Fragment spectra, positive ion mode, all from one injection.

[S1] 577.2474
(86.093, 8)
(88.032, 8)
(129.097, 5)
(133.057, 36)
(141.095, 7)
(171.075, 6)
(189.082, 10)
(199.073, 8) = C9H7N6+
(201.122, 100)
(202.123, 11)
(211.109, 6)
(216.098, 10) = C8H14N3O4+
(217.079, 30) = C6H11N5O4+•
(229.118, 27) = C10H17N2O4+
(234.108, 25) = C8H16N3O5+
(242.114, 6) = C10H16N3O4+
(314.097, 9)
(331.128, 7)
(344.155, 9)
(349.138, 6)
(445.187, 6) = C13H29N6O11+
C22H37N6O12+; most likely C22H36N6O12 as [M+H]+. No structure assigned. Estimated probability 0.96. It comes off at 1.3 min.

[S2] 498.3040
(70.059, 5)
(72.075, 3)
(86.092, 22)
(95.057, 3)
(102.050, 3)
(110.067, 11)
(112.084, 11)
(115.084, 4)
(118.083, 4)
(120.079, 4)
(129.062, 4)
(129.099, 3)
(136.073, 6)
(181.095, 5)
(201.122, 6) = C9H17N2O3+
(209.092, 9) = C10H13N2O3+
(215.137, 5)
(226.118, 7) = C10H16N3O3+
(231.168, 8)
(240.144, 14) = C9H22NO6+
(241.151, 3) = C7H21N4O5+
(243.136, 3)
(251.114, 14) = C11H15N4O3+
(252.113, 3) = C15H14N3O+
(268.141, 29) = C11H18N5O3+
(269.141, 4)
(286.151, 14) = C11H20N5O4+
(287.152, 3)
(336.202, 5) = C16H26N5O3+
(353.227, 3)
(354.232, 3)
(364.198, 7) = C17H26N5O4+
(370.244, 3) = C17H32N5O4+
(399.236, 34) = C17H31N6O5+ (C5H9NO lost)
(400.240, 6)
(498.304, 100) = C22H40N7O6+ (precursor)
C22H40N7O6+; most likely C22H39N7O6 as [M+H]+. No structure assigned. Estimated probability 0.96. It comes off at 3.4 min.
Chance of each structure for C22H39N7O6 [M+H]+: 12% CC(C)CC(NC(=O)C(CCCNC(=N)N)NC(=O)C1CCC(=O)N1)C(=O)NC(C(=O)O)C(C)C (in silico); 5% CCC(C)C(NC(=O)C(CCCNC(=N)N)NC(=O)C1CCC(=O)N1)C(=O)NC(C(=O)O)C(C)C (in silico); 83% none of these

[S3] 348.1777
(70.060, 7)
(84.041, 9)
(84.076, 8)
(86.093, 32)
(87.093, 5) = C4H11N2+
(102.052, 10)
(110.065, 13)
(127.050, 5) = C5H7N2O2+
(129.099, 20)
(136.071, 5) = C3H10N3O3+
(141.101, 10)
(156.101, 22)
(183.111, 13)
(184.097, 6) = C9H14NO3+
(201.124, 100) = C9H17N2O3+
(231.083, 6)
(330.163, 4)
C14H26N3O7+; most likely C14H25N3O7 as [M+H]+. No structure assigned. Likely class: Polypeptides. Estimated probability 0.94. It comes off at 1.4 min.
Chance of each structure for C14H25N3O7 [M+H]+: 6% Asp-Leu-Thr, CC(C)CC(NC(=O)C(N)CC(=O)O)C(=O)NC(C(=O)O)C(C)O; 6% Asp-Ile-Thr, CCC(C)C(NC(=O)C(N)CC(=O)O)C(=O)NC(C(=O)O)C(C)O; 88% none of these

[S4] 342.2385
(70.060, 26)
(86.091, 21)
(116.067, 12)
(120.079, 4)
(129.064, 3)
(183.146, 11)
(197.126, 12)
(211.141, 4)
(229.154, 100) = C11H21N2O3+
(230.156, 9)
diprotin A, CCC(C)C(N)C(=O)N1CCCC1C(=O)NC(C(=O)O)C(C)CC or a close isomer (C17H31N3O4, [M+H]+). Likely class: Carboxylic acids and derivatives. Estimated probability 0.91. It comes off at 3.7 min.
Chance of each structure for C17H31N3O4 [M+H]+: 21% diprotin A, CCC(C)C(N)C(=O)N1CCCC1C(=O)NC(C(=O)O)C(C)CC; 5% Leu-Pro-Ile, CCC(C)C(NC(=O)C1CCCN1C(=O)C(N)CC(C)C)C(=O)O; 5% Ile-Pro-Leu, CCC(C)C(N)C(=O)N1CCCC1C(=O)NC(CC(C)C)C(=O)O; 69% none of these

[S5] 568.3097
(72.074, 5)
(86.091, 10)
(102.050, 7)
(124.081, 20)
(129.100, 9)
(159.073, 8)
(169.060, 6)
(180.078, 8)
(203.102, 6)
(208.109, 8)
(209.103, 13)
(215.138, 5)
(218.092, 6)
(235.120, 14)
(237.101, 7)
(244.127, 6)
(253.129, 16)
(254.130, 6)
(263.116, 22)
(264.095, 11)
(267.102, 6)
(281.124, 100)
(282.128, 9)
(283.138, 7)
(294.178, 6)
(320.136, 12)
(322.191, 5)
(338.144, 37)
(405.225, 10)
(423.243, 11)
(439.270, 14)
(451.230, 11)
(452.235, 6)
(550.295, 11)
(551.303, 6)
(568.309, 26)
Unassigned. It comes off at 2.9 min.

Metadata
Organism: Homo sapiens
Mass spectrometer: maXis
Study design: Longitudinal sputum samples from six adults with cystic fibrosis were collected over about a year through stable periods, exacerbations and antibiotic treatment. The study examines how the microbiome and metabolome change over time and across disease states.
Extract: ethyl acetate and methanol
Clinical group: cystic fibrosis
Method: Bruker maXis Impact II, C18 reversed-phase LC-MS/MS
Material: sputum
Data set: Longitudinal CF Sputum Samples
Accession: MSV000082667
